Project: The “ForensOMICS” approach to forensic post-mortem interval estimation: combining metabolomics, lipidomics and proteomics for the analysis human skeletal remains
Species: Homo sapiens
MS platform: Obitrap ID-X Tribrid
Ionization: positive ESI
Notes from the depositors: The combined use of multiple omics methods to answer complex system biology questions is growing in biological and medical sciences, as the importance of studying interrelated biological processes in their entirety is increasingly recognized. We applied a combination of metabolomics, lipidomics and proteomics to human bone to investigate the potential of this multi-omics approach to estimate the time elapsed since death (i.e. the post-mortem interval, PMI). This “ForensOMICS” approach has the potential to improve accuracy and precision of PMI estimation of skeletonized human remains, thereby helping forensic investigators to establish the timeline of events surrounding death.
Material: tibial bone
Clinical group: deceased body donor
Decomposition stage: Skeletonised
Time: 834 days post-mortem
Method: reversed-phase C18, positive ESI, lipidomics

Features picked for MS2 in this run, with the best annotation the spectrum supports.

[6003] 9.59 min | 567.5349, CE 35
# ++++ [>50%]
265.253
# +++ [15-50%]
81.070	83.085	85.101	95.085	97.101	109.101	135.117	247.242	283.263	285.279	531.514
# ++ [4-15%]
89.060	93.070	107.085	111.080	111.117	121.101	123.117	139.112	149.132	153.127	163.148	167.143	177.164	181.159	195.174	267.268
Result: The ion is C36H71O4+. Likely class: Fatty Acyls.

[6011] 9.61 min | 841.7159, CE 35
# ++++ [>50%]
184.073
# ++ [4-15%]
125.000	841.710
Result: Fragments are those of a sphingomyelin. Mass fits SM 44:2;O2, C49H97N2O6P, as [M+H]+.

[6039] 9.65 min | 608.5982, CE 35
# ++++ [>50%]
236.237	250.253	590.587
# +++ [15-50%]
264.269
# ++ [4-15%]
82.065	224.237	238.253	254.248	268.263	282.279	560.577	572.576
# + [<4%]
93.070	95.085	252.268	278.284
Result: Cer 39:1;O2, C39H77NO3, [M+H]+; ceramide by its class-specific fragments.

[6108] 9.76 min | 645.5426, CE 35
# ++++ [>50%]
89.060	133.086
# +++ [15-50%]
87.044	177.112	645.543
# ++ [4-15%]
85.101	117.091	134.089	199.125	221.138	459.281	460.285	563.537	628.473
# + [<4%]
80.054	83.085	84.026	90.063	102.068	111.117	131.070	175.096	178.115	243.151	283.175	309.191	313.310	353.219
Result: Best ion formula, uncertain: C39H74NaO5+.

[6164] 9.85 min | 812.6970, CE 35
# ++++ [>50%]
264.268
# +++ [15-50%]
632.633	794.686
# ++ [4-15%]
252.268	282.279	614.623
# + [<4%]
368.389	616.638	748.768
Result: [M+H]+ of HexCer 18:1;O2/24:0, C48H93NO8 (rule-based lipid annotation). Double-bond positions are not determined.

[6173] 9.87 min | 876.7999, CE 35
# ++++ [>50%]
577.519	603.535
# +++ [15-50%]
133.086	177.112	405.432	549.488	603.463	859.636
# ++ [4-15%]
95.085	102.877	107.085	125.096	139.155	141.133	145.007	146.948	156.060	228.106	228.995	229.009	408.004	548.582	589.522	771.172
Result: triacylglycerol; TG 52:2; C55H102O6; [M+NH4]+.

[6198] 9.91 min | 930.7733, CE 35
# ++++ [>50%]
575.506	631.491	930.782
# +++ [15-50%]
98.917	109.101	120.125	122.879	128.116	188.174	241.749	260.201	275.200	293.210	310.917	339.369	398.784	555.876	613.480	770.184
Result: Unknown.

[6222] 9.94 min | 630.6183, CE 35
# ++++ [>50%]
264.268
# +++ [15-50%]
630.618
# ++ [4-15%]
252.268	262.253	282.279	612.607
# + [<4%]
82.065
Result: The ion is C42H80NO2+.
